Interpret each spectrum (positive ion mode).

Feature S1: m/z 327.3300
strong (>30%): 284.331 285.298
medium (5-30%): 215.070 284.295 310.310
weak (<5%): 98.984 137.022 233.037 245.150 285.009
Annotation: Unknown. RT = 37.1 min

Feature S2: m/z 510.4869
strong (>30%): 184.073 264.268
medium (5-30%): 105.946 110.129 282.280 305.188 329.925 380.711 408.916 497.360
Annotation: [M+H]+ of Cer 18:1;O2/14:0, C32H63NO3 (rule-based lipid annotation). RT = 53.2 min.
Peak assignments: 282.280 = C18H36NO+; 264.268 = C18H34N+

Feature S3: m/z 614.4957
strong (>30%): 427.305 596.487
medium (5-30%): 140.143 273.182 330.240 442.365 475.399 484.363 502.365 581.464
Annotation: Best formula C35H67NO7 as [M+H]+; not identified further. RT = 23.7 min.
Peak assignments: 596.487 = C35H66NO6+ (H2O lost); 581.464 = C34H63NO6+•; 484.363 = C27H50NO6+; 475.399 = C27H55O6+; 427.305 = C24H43O6+; 140.143 = C9H18N+

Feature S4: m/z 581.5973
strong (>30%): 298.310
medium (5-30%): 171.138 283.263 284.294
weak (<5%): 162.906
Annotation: C37H77N2O2+ fits the precursor and fragments; [M+H]+ of C37H76N2O2. Structure not assigned. RT = 32.0 min.
Peak assignments: 298.310 = C19H40NO+; 284.294 = C18H38NO+; 283.263 = C18H35O2+; 171.138 = C10H19O2+

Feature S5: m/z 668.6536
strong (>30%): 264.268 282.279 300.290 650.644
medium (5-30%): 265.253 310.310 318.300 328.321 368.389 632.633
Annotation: C42H86NO4+; most likely C42H85NO4 as [M+H]+. No structure assigned. Likely class: Sphingolipids. RT = 62.9 min.
Peak assignments: 650.644 = C42H84NO3+ (H2O lost); 632.633 = C42H82NO2+ (2 H2O lost); 368.389 = C24H50NO+; 328.321 = C20H42NO2+; 318.300 = C18H40NO3+; 310.310 = C20H40NO+; 300.290 = C18H38NO2+; 282.279 = C18H36NO+; 265.253 = C18H33O+; 264.268 = C18H34N+

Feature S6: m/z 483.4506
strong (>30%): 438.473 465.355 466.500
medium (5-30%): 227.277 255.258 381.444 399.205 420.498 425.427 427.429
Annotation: No confident match or formula. RT = 30.1 min

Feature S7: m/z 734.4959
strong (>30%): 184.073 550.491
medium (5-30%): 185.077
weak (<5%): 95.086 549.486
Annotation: C38H73NO10P+; most likely C38H72NO10P as [M+H]+. No structure assigned. RT = 46.6 min.
Peak assignments: 184.073 = C5H15NO4P+

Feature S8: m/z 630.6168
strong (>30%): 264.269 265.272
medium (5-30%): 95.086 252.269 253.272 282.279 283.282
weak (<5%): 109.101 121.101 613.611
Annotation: Ion formula C42H80NO2+; adduct and structure open. RT = 64.2 min.
Peak assignments: 282.279 = C18H36NO+; 264.269 = C18H34N+; 252.269 = C17H34N+; 95.086 = C7H11+

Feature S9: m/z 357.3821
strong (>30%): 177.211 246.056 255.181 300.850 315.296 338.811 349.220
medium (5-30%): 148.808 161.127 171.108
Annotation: Unknown. RT = 36.6 min

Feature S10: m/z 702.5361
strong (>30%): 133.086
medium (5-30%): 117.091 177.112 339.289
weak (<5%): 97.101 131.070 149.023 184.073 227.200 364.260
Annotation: C35H76NO12+; most likely C35H72O12 as [M+NH4]+. No structure assigned. RT = 20.6 min.
Peak assignments: 339.289 = C21H39O3+; 177.112 = C8H17O4+; 133.086 = C6H13O3+; 131.070 = C6H11O3+; 117.091 = C6H13O2+; 97.101 = C7H13+
Ranked candidates for C35H72O12 [M+NH4]+: CCCCCCCCCCCCCOCCOCCOCCOCCOCCOCCOCCOCCOCCOCCOCCO 0.26; CC(C)CCCCCCCCCCOCCOCCOCCOCCOCCOCCOCCOCCOCCOCCOCCO 0.11; not listed 0.63

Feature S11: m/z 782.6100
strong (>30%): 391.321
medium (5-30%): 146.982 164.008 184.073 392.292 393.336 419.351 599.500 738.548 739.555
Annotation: Ion formula C45H85NO7P+; adduct and structure open. RT = 63.7 min.
Peak assignments: 739.555 = C42H78NO7P+•; 599.500 = C39H67O4+; 419.351 = C27H47O3+; 393.336 = C25H45O3+; 391.321 = C25H43O3+; 184.073 = C5H15NO4P+

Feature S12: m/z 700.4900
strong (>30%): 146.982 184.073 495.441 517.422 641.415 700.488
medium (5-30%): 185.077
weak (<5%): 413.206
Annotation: Ion formula C36H72NNaO8P+; adduct and structure open. RT = 46.9 min.
Peak assignments: 700.488 = C36H72NNaO8P+ precursor; 641.415 = C33H63NaO8P+ (C3H9N lost); 146.982 = C2H5NaO4P+

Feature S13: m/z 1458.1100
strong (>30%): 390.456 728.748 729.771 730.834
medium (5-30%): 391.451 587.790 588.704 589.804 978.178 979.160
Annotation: No confident match or formula. RT = 58.6 min

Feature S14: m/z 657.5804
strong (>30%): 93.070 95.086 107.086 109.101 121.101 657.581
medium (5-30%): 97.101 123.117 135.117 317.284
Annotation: C43H77O4+; most likely C43H78O5 as [M+H-H2O]+. No structure assigned. RT = 55.2 min.
Peak assignments: 657.581 = C43H77O4+ precursor; 317.284 = C22H37O+; 135.117 = C10H15+; 123.117 = C9H15+; 121.101 = C9H13+; 109.101 = C8H13+; 107.086 = C8H11+; 97.101 = C7H13+; 95.086 = C7H11+; 93.070 = C7H9+

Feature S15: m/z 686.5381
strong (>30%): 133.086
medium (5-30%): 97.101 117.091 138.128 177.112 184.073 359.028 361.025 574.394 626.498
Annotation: C35H76NO11+; most likely C35H72O11 as [M+NH4]+. No structure assigned. RT = 25.2 min.
Peak assignments: 177.112 = C8H17O4+; 133.086 = C6H13O3+; 117.091 = C6H13O2+; 97.101 = C7H13+
Ranked candidates for C35H72O11 [M+NH4]+: CCCCCCCCCCCCCCCOCCOCCOCCOCCOCCOCCOCCOCCOCCOCCO 0.44; not listed 0.56

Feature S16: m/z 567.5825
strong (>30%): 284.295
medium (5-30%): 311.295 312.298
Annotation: Ion formula C36H75N2O2+; adduct and structure open. RT = 31.9 min.
Peak assignments: 311.295 = C20H39O2+; 284.295 = C18H38NO+

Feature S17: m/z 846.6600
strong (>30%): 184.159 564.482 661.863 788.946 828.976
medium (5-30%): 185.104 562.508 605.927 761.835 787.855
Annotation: No confident match or formula. RT = 56.8 min

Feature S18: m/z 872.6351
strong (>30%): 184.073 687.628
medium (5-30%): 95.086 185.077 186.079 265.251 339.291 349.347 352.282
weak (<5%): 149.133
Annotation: C48H91NO10P+; most likely C48H90NO10P as [M+H]+. No structure assigned. RT = 63.5 min.
Peak assignments: 687.628 = C45H83O4+; 349.347 = C24H45O+; 339.291 = C21H39O3+; 265.251 = C18H33O+; 184.073 = C5H15NO4P+; 149.133 = C11H17+; 95.086 = C7H11+

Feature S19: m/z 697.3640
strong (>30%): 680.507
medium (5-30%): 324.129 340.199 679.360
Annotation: Unassigned. RT = 60.0 min

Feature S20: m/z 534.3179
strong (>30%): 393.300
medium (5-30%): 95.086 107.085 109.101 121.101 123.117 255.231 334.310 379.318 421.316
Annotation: Ion formula C26H49NO8P+; adduct and structure open. Likely class: Glycerophospholipids. RT = 22.6 min.
Peak assignments: 393.300 = C24H41O4+; 334.310 = C22H40NO+; 255.231 = C16H31O2+; 123.117 = C9H15+; 121.101 = C9H13+; 109.101 = C8H13+; 107.085 = C8H11+; 95.086 = C7H11+

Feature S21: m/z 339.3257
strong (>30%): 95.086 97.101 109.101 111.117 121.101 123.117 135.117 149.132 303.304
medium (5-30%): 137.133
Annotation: Level 3: C22H42O2 | [M+H]+ | FA 22:1 or isomer. RT = 33.6 min.
Peak assignments: 303.304 = C22H39+ (2 H2O lost); 149.132 = C11H17+; 137.133 = C10H17+; 135.117 = C10H15+; 123.117 = C9H15+; 121.101 = C9H13+; 111.117 = C8H15+; 109.101 = C8H13+; 97.101 = C7H13+; 95.086 = C7H11+

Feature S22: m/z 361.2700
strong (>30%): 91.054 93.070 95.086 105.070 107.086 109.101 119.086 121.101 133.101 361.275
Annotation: Ion formula C23H37O3+; adduct and structure open. RT = 46.4 min.
Peak assignments: 361.275 = C23H37O3+ precursor; 133.101 = C10H13+; 121.101 = C9H13+; 119.086 = C9H11+; 109.101 = C8H13+; 107.086 = C8H11+; 105.070 = C8H9+; 95.086 = C7H11+; 93.070 = C7H9+; 91.054 = C7H7+

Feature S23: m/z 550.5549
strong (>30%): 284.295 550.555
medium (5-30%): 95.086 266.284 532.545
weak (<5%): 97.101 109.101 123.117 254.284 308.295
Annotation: Ion formula C36H72NO2+; adduct and structure open. RT = 60.5 min.
Peak assignments: 550.555 = C36H72NO2+ precursor; 532.545 = C36H70NO+ (H2O lost); 284.295 = C18H38NO+; 266.284 = C18H36N+; 109.101 = C8H13+; 97.101 = C7H13+; 95.086 = C7H11+

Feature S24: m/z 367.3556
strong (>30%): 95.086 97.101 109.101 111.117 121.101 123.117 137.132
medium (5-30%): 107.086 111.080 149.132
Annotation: C24H47O2+; most likely C24H46O2 as [M+H]+. No structure assigned. RT = 36.1 min.
Peak assignments: 149.132 = C11H17+; 137.132 = C10H17+; 123.117 = C9H15+; 121.101 = C9H13+; 111.117 = C8H15+; 111.080 = C7H11O+; 109.101 = C8H13+; 107.086 = C8H11+; 97.101 = C7H13+; 95.086 = C7H11+

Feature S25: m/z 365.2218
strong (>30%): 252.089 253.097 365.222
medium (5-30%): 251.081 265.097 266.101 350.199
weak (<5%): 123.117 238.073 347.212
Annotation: C23H29N2O2+; most likely C23H28N2O2 as [M+H]+. No structure assigned. RT = 25.6 min.
Peak assignments: 365.222 = C23H29N2O2+ precursor; 350.199 = C22H26N2O2+•; 265.097 = C16H13N2O2+; 253.097 = C15H13N2O2+; 252.089 = C15H12N2O2+•; 251.081 = C15H11N2O2+
Ranked candidates for C23H28N2O2 [M+H]+: 1-(methylamino)-4-(octylamino)anthracene-9,10-dione, CCCCCCCCNc1ccc(NC)c2c1C(=O)c1ccccc1C2=O 0.47; 1-(2-ethylhexylamino)-4-(methylamino)anthracene-9,10-dione, CCCCC(CC)CNc1ccc(NC)c2c1C(=O)c1ccccc1C2=O 0.18; not listed 0.35

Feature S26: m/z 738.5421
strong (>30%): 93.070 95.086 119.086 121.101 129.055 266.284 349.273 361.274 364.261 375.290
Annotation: Ion formula C42H77NO7P+; adduct and structure open. Likely class: Glycerophospholipids. RT = 57.6 min.
Peak assignments: 375.290 = C24H39O3+; 364.261 = C18H39NO4P+; 361.274 = C23H37O3+; 349.273 = C22H37O3+; 266.284 = C18H36N+; 129.055 = C6H9O3+; 121.101 = C9H13+; 119.086 = C9H11+; 95.086 = C7H11+; 93.070 = C7H9+

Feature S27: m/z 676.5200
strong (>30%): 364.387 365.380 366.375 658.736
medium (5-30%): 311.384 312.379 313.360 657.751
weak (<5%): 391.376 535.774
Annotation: No confident match or formula. RT = 55.6 min

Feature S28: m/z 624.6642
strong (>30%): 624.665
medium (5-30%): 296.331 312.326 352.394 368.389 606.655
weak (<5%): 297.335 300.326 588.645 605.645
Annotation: C41H86NO2+; most likely C41H85NO2 as [M+H]+. No structure assigned. RT = 63.4 min.
Peak assignments: 624.665 = C41H86NO2+ precursor; 606.655 = C41H84NO+ (H2O lost); 588.645 = C41H82N+ (2 H2O lost); 368.389 = C24H50NO+; 352.394 = C24H50N+; 312.326 = C20H42NO+; 300.326 = C19H42NO+; 296.331 = C20H42N+

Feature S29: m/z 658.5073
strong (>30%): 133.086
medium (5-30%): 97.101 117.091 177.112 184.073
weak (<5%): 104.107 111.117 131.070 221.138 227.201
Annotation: C33H72NO11+; most likely C33H68O11 as [M+NH4]+. No structure assigned. RT = 20.9 min.
Peak assignments: 227.201 = C14H27O2+; 177.112 = C8H17O4+; 133.086 = C6H13O3+; 131.070 = C6H11O3+; 117.091 = C6H13O2+; 97.101 = C7H13+
Ranked candidates for C33H68O11 [M+NH4]+: CC(C)CCCCCCCCCCOCCOCCOCCOCCOCCOCCOCCOCCOCCOCCO 0.24; C13-Alcohol-10-ethoxylate, CCCCCCCCCCCCCOCCOCCOCCOCCOCCOCCOCCOCCOCCOCCO 0.20; not listed 0.56

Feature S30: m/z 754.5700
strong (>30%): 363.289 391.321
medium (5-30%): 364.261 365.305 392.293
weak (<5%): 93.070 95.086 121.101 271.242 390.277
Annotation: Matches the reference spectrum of PE O-38:4: C43H80NO7P, ion [M+H]+. RT = 62.1 min.
Peak assignments: 391.321 = C25H43O3+; 365.305 = C23H41O3+; 364.261 = C18H39NO4P+; 363.289 = C23H39O3+; 271.242 = C20H31+; 121.101 = C9H13+; 95.086 = C7H11+; 93.070 = C7H9+

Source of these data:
Source: Homo sapiens
Acquired on: LTQ Orbitrap Velos
This injection: method: lipidomics LC-MS/MS positive mode, HSS T3 column, LTQ Orbitrap Velos; time: 0 h; treatment: mock infection; material: primary human airway epithelial cells
Dataset: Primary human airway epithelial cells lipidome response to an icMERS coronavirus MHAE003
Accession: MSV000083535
